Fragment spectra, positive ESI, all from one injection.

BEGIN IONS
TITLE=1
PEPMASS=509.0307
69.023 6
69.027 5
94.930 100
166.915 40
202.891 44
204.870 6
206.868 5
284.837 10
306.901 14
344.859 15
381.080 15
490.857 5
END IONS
No confident match or formula. Collision energy 27.5.

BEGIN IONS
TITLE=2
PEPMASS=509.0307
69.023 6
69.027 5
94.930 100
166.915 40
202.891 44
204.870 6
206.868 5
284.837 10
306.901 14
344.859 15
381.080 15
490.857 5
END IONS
Unknown. Collision energy 27.5.

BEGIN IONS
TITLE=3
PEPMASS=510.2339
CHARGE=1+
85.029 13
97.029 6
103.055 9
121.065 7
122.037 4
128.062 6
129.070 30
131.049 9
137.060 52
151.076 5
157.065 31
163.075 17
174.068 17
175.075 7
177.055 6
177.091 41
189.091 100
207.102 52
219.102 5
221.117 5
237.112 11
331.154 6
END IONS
C25H36NO10+; most likely C25H32O10 as [M+NH4]+. No structure assigned. Estimated probability 0.98. Collision energy 27.5.
Peak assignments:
  331.154 C19H23O5+
  237.112 C13H17O4+
  221.117 C13H17O3+
  219.102 C13H15O3+
  207.102 C12H15O3+
  189.091 C12H13O2+
  177.091 C11H13O2+
  177.055 C10H9O3+
  175.075 C11H11O2+
  174.068 C11H10O2+•
  163.075 C10H11O2+
  157.065 C11H9O+
  151.076 C9H11O2+
  137.060 C8H9O2+
  131.049 C9H7O+
  129.070 C10H9+
  121.065 C8H9O+
  103.055 C8H7+
  97.029 C5H5O2+
  85.029 C4H5O2+

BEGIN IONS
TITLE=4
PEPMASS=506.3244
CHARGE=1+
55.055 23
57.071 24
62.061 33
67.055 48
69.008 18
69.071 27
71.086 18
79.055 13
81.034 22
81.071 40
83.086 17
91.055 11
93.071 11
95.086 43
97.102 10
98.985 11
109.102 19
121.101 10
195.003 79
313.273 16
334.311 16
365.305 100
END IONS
[M+H]+ of LPE 20:2, C25H48NO7P (rule-based lipid annotation). Collision energy 27.5.
Peak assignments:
  365.305 C23H41O3+
  334.311 C22H40NO+
  121.101 C9H13+
  109.102 C8H13+
  98.985 H4O4P+
  97.102 C7H13+
  95.086 C7H11+
  93.071 C7H9+
  91.055 C7H7+
  83.086 C6H11+
  81.071 C6H9+
  81.034 C5H5O+
  79.055 C6H7+
  71.086 C5H11+
  69.071 C5H9+
  67.055 C5H7+
  62.061 C2H8NO+
  57.071 C4H9+
  55.055 C4H7+

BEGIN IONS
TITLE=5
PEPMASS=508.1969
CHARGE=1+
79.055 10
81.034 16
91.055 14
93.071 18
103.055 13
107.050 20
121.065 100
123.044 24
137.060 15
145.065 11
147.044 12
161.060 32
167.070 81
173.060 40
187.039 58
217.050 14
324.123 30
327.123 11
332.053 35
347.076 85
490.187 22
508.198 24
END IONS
Best ion formula, uncertain: C28H30NO8+. Estimated probability 0.85. Collision energy 27.5.
Peak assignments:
  508.198 C28H30NO8+ (precursor)
  490.187 C28H28NO7+
  347.076 C17H15O8+
  332.053 C16H12O8+•
  327.123 C19H19O5+
  324.123 C19H18NO4+
  217.050 C12H9O4+
  187.039 C11H7O3+
  173.060 C11H9O2+
  167.070 C9H11O3+
  161.060 C10H9O2+
  147.044 C9H7O2+
  145.065 C10H9O+
  137.060 C8H9O2+
  123.044 C7H7O2+
  121.065 C8H9O+
  107.050 C7H7O+
  103.055 C8H7+
  93.071 C7H9+
  91.055 C7H7+
  81.034 C5H5O+
  79.055 C6H7+

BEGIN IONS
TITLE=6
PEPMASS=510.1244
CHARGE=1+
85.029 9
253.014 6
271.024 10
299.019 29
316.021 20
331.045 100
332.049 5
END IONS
[M+NH4]+ of C22H20O13: 3,3'-Di-O-Methylellagic Acid 4'-Glucoside, COc1c(O)cc2c(=O)oc3c(OC)c(OC4OC(CO)C(O)C(O)C4O)cc4c(=O)oc1c2c34, or an isomer much like it. Likely class: Tannins. Estimated probability 0.94. Collision energy 27.5.
Structure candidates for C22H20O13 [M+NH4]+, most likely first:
  3,3'-Di-O-Methylellagic Acid 4'-Glucoside, COc1c(O)cc2c(=O)oc3c(OC)c(OC4OC(CO)C(O)C(O)C4O)cc4c(=O)oc1c2c34 (0.44)
  other (0.56)
Peak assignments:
  331.045 C16H11O8+
  85.029 C4H5O2+

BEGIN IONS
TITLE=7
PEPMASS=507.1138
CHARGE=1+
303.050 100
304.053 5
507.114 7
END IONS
The ion is C23H23O13+. Likely class: Flavonoids. Estimated probability 0.99. Collision energy 27.5.
Structure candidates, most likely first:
  Delphinidin 3-(acetylglucoside), CC(=O)OCC1OC(Oc2cc3c(O)cc(O)cc3[o+]c2-c2cc(O)c(O)c(O)c2)C(O)C(O)C1O as [M]+ (0.07)
  Quercetin-3-O-glucosyl-6''-acetate, CC(=O)OCC1OC(Oc2c(-c3ccc(O)c(O)c3)oc3cc(O)cc(O)c3c2=O)C(O)C(O)C1O as [M+H]+ (0.07)
  other (0.86)
Peak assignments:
  507.114 C23H23O13+ (precursor)
  303.050 C15H11O7+

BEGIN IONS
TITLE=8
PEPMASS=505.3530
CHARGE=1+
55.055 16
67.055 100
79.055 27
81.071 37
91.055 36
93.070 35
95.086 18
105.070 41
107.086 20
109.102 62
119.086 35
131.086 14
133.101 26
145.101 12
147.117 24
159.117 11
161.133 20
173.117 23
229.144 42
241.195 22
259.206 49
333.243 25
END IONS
The ion is C30H49O6+. Estimated probability 0.99. Collision energy 27.5.
Peak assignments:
  333.243 C21H33O3+
  259.206 C18H27O+
  241.195 C18H25+
  229.144 C12H21O4+
  173.117 C9H17O3+
  161.133 C12H17+
  159.117 C12H15+
  147.117 C11H15+
  145.101 C11H13+
  133.101 C10H13+
  131.086 C10H11+
  119.086 C9H11+
  109.102 C8H13+
  107.086 C8H11+
  105.070 C8H9+
  95.086 C7H11+
  93.070 C7H9+
  91.055 C7H7+
  81.071 C6H9+
  79.055 C6H7+
  67.055 C5H7+
  55.055 C4H7+

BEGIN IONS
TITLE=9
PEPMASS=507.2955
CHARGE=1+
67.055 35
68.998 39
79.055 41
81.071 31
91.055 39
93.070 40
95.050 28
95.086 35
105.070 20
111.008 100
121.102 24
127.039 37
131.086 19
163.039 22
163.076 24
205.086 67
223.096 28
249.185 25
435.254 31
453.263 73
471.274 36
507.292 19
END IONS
The ion is C28H43O8+. Estimated probability 0.99. Collision energy 27.5.
Peak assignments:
  507.292 C28H43O8+ (precursor)
  471.274 C28H39O6+
  453.263 C28H37O5+
  435.254 C28H35O4+
  249.185 C16H25O2+
  223.096 C12H15O4+
  205.086 C12H13O3+
  163.076 C10H11O2+
  163.039 C9H7O3+
  131.086 C10H11+
  127.039 C6H7O3+
  121.102 C9H13+
  111.008 C5H3O3+
  105.070 C8H9+
  95.086 C7H11+
  95.050 C6H7O+
  93.070 C7H9+
  91.055 C7H7+
  81.071 C6H9+
  79.055 C6H7+
  68.998 C3HO2+
  67.055 C5H7+

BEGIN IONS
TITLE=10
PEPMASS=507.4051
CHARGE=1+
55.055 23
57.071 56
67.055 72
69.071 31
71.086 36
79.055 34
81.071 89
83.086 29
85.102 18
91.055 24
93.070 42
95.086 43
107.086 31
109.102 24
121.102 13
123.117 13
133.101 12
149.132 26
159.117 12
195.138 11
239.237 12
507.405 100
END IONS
Best ion formula, uncertain: C31H55O5+. Collision energy 27.5.
Peak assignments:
  507.405 C31H55O5+ (precursor)
  239.237 C16H31O+
  195.138 C12H19O2+
  159.117 C12H15+
  149.132 C11H17+
  133.101 C10H13+
  123.117 C9H15+
  121.102 C9H13+
  109.102 C8H13+
  107.086 C8H11+
  95.086 C7H11+
  93.070 C7H9+
  91.055 C7H7+
  85.102 C6H13+
  83.086 C6H11+
  81.071 C6H9+
  79.055 C6H7+
  71.086 C5H11+
  69.071 C5H9+
  67.055 C5H7+
  57.071 C4H9+
  55.055 C4H7+

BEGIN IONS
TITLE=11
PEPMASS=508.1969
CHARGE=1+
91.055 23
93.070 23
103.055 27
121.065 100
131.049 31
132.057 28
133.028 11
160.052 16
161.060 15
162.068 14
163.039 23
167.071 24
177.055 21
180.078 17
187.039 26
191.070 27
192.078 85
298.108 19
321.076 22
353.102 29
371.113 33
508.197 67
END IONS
C28H30NO8+; most likely C28H29NO8 as [M+H]+. No structure assigned. Estimated probability 0.99. Collision energy 27.5.
Structure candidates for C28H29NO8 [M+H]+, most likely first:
  COc1cc(C2Oc3ccc(C=CC(=O)NCCc4ccc(O)cc4)cc3OC2CO)cc(OC)c1O (0.18)
  COc1cc(C2Oc3cc(C=CC(=O)NCCc4ccc(O)cc4)ccc3OC2CO)cc(OC)c1O (in silico) (0.03)
  other (0.79)
Peak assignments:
  508.197 C28H30NO8+ (precursor)
  371.113 C20H19O7+
  353.102 C20H17O6+
  321.076 C19H13O5+
  298.108 C17H16NO4+
  192.078 C11H12O3+•
  191.070 C11H11O3+
  187.039 C11H7O3+
  180.078 C10H12O3+•
  177.055 C10H9O3+
  167.071 C9H11O3+
  163.039 C9H7O3+
  162.068 C10H10O2+•
  161.060 C10H9O2+
  160.052 C10H8O2+•
  133.028 C8H5O2+
  132.057 C9H8O+•
  131.049 C9H7O+
  121.065 C8H9O+
  103.055 C8H7+
  93.070 C7H9+
  91.055 C7H7+

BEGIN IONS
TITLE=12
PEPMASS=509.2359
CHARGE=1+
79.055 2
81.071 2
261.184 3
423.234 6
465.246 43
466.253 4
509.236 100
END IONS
C24H38NaO10+; most likely C24H38O10 as [M+Na]+. No structure assigned. Estimated probability 0.91. Collision energy 27.5.
Peak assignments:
  509.236 C24H38NaO10+ (precursor)
  465.246 C23H38NaO8+
  81.071 C6H9+
  79.055 C6H7+

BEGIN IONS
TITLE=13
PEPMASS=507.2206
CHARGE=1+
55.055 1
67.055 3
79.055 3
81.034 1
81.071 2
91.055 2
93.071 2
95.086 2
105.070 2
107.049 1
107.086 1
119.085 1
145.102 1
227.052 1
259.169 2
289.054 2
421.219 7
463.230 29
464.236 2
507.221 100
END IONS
C24H36NaO10+; most likely C24H36O10 as [M+Na]+. No structure assigned. Likely class: Prenol lipids. Estimated probability 0.98. Collision energy 27.5.
Peak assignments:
  507.221 C24H36NaO10+ (precursor)
  463.230 C23H36NaO8+
  421.219 C21H34NaO7+
  289.054 C9H14NaO9+
  227.052 C8H12NaO6+
  145.102 C11H13+
  119.085 C9H11+
  107.086 C8H11+
  107.049 C7H7O+
  105.070 C8H9+
  95.086 C7H11+
  93.071 C7H9+
  91.055 C7H7+
  81.071 C6H9+
  81.034 C5H5O+
  79.055 C6H7+
  67.055 C5H7+
  55.055 C4H7+

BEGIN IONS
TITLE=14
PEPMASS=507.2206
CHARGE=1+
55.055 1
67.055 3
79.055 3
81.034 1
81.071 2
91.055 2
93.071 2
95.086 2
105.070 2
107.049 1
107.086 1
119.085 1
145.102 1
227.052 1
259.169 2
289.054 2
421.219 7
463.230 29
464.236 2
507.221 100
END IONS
C24H36NaO10+; most likely C24H36O10 as [M+Na]+. No structure assigned. Likely class: Prenol lipids. Estimated probability 0.98. Collision energy 27.5.
Peak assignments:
  507.221 C24H36NaO10+ (precursor)
  463.230 C23H36NaO8+
  421.219 C21H34NaO7+
  289.054 C9H14NaO9+
  227.052 C8H12NaO6+
  145.102 C11H13+
  119.085 C9H11+
  107.086 C8H11+
  107.049 C7H7O+
  105.070 C8H9+
  95.086 C7H11+
  93.071 C7H9+
  91.055 C7H7+
  81.071 C6H9+
  81.034 C5H5O+
  79.055 C6H7+
  67.055 C5H7+
  55.055 C4H7+

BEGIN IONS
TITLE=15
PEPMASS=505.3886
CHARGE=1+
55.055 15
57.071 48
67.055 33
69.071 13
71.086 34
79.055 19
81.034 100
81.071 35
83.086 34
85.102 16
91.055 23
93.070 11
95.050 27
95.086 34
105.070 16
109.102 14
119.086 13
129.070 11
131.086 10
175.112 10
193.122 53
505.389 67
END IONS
The ion is C31H53O5+. Estimated probability 0.97. Collision energy 27.5.
Peak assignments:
  505.389 C31H53O5+ (precursor)
  193.122 C12H17O2+
  175.112 C12H15O+
  131.086 C10H11+
  129.070 C10H9+
  119.086 C9H11+
  109.102 C8H13+
  105.070 C8H9+
  95.086 C7H11+
  95.050 C6H7O+
  93.070 C7H9+
  91.055 C7H7+
  85.102 C6H13+
  83.086 C6H11+
  81.071 C6H9+
  81.034 C5H5O+
  79.055 C6H7+
  71.086 C5H11+
  69.071 C5H9+
  67.055 C5H7+
  57.071 C4H9+
  55.055 C4H7+

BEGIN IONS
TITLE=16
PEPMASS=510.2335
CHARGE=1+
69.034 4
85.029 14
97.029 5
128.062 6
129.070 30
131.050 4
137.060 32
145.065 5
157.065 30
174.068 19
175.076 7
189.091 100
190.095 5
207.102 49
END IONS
C25H36NO10+; most likely C25H32O10 as [M+NH4]+. No structure assigned. Estimated probability 0.98. Collision energy 27.5.
Peak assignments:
  207.102 C12H15O3+
  189.091 C12H13O2+
  175.076 C11H11O2+
  174.068 C11H10O2+•
  157.065 C11H9O+
  145.065 C10H9O+
  137.060 C8H9O2+
  131.050 C9H7O+
  129.070 C10H9+
  97.029 C5H5O2+
  85.029 C4H5O2+
  69.034 C4H5O+

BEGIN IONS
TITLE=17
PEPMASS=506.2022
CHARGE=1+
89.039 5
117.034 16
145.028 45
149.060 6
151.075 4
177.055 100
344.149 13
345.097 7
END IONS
The ion is C25H32NO10+. Likely class: Organooxygen compounds. Estimated probability 0.99. Collision energy 27.5.
Peak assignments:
  345.097 C18H17O7+
  344.149 C19H22NO5+
  177.055 C10H9O3+
  151.075 C9H11O2+
  149.060 C9H9O2+
  145.028 C9H5O2+
  117.034 C8H5O+
  89.039 C7H5+

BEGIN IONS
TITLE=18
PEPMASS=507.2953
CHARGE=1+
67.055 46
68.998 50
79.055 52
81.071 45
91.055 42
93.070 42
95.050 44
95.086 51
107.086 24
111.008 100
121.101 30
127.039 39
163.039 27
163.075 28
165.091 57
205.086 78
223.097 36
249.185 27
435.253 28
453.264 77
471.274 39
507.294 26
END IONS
The ion is C28H43O8+. Estimated probability 0.99. Collision energy 27.5.
Peak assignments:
  507.294 C28H43O8+ (precursor)
  471.274 C28H39O6+
  453.264 C28H37O5+
  435.253 C28H35O4+
  249.185 C16H25O2+
  223.097 C12H15O4+
  205.086 C12H13O3+
  165.091 C10H13O2+
  163.075 C10H11O2+
  163.039 C9H7O3+
  127.039 C6H7O3+
  121.101 C9H13+
  111.008 C5H3O3+
  107.086 C8H11+
  95.086 C7H11+
  95.050 C6H7O+
  93.070 C7H9+
  91.055 C7H7+
  81.071 C6H9+
  79.055 C6H7+
  68.998 C3HO2+
  67.055 C5H7+

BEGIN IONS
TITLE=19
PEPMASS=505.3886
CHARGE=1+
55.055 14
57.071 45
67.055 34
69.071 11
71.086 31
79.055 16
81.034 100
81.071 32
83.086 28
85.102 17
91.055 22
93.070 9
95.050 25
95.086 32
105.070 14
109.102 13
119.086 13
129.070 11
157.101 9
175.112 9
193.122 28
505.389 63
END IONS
The ion is C31H53O5+. Estimated probability 0.97. Collision energy 27.5.
Peak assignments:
  505.389 C31H53O5+ (precursor)
  193.122 C12H17O2+
  175.112 C12H15O+
  157.101 C12H13+
  129.070 C10H9+
  119.086 C9H11+
  109.102 C8H13+
  105.070 C8H9+
  95.086 C7H11+
  95.050 C6H7O+
  93.070 C7H9+
  91.055 C7H7+
  85.102 C6H13+
  83.086 C6H11+
  81.071 C6H9+
  81.034 C5H5O+
  79.055 C6H7+
  71.086 C5H11+
  69.071 C5H9+
  67.055 C5H7+
  57.071 C4H9+
  55.055 C4H7+

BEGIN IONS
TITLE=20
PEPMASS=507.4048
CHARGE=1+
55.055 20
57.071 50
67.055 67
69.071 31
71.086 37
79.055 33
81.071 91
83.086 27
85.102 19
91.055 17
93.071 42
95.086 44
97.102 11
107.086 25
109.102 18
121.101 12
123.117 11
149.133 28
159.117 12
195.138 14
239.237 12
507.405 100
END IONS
Best ion formula, uncertain: C31H55O5+. Collision energy 27.5.
Peak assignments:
  507.405 C31H55O5+ (precursor)
  239.237 C16H31O+
  195.138 C12H19O2+
  159.117 C12H15+
  149.133 C11H17+
  123.117 C9H15+
  121.101 C9H13+
  109.102 C8H13+
  107.086 C8H11+
  97.102 C7H13+
  95.086 C7H11+
  93.071 C7H9+
  91.055 C7H7+
  85.102 C6H13+
  83.086 C6H11+
  81.071 C6H9+
  79.055 C6H7+
  71.086 C5H11+
  69.071 C5H9+
  67.055 C5H7+
  57.071 C4H9+
  55.055 C4H7+

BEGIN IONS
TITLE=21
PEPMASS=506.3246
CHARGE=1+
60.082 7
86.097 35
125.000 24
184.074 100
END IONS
lysophosphatidylcholine; LPC 17:2; C25H48NO7P; [M+H]+. Collision energy 27.5.
Peak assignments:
  184.074 C5H15NO4P+
  125.000 C2H6O4P+
  86.097 C5H12N+
  60.082 C3H10N+

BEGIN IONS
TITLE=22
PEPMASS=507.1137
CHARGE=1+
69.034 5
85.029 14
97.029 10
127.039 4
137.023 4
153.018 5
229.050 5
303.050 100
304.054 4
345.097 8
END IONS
C23H22O13, seen as [M+H]+. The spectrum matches Quercetin-3-O-glucosyl-6''-acetate, CC(=O)OCC1OC(Oc2c(-c3ccc(O)c(O)c3)oc3cc(O)cc(O)c3c2=O)C(O)C(O)C1O (MSI level 2). Stereochemistry is not determined. Belongs to Phenylpropanoids and polyketides > Flavonoids. Collision energy 27.5.
Peak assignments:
  303.050 C15H11O7+
  229.050 C13H9O4+
  153.018 C7H5O4+
  137.023 C7H5O3+
  127.039 C6H7O3+
  97.029 C5H5O2+
  85.029 C4H5O2+

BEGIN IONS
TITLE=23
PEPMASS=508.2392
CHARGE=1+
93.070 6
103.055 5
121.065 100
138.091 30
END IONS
Formula only (level 4): ion C22H38NO12+; adduct uncertain. Collision energy 27.5.
Peak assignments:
  121.065 C8H9O+
  103.055 C8H7+
  93.070 C7H9+

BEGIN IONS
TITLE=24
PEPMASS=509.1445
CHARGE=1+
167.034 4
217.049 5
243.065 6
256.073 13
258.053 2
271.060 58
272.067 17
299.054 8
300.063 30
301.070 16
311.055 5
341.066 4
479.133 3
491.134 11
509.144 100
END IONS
C27H25O10+; most likely C27H24O10 as [M+H]+. No structure assigned. Estimated probability 0.97. Collision energy 27.5.
Peak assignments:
  509.144 C27H25O10+ (precursor)
  491.134 C27H23O9+
  479.133 C26H23O9+
  341.066 C18H13O7+
  311.055 C17H11O6+
  301.070 C16H13O6+
  300.063 C16H12O6+•
  272.067 C15H12O5+•
  271.060 C15H11O5+
  256.073 C15H12O4+•
  243.065 C14H11O4+
  217.049 C12H9O4+
  167.034 C8H7O4+

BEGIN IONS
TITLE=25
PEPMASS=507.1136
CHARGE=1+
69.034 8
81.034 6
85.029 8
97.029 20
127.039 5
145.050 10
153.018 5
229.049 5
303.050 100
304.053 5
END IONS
Tentative: Quercetin-3-O-glucosyl-6''-acetate (C23H22O13, [M+H]+), CC(=O)OCC1OC(Oc2c(-c3ccc(O)c(O)c3)oc3cc(O)cc(O)c3c2=O)C(O)C(O)C1O, or a close isomer. Class: Phenylpropanoids and polyketides / Flavonoids. Collision energy 27.5.
Peak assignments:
  303.050 C15H11O7+
  229.049 C13H9O4+
  153.018 C7H5O4+
  145.050 C6H9O4+
  127.039 C6H7O3+
  97.029 C5H5O2+
  85.029 C4H5O2+
  81.034 C5H5O+

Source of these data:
Organism listed for the study: Persicaria chinensis
Instrument: Q Exactive
Study: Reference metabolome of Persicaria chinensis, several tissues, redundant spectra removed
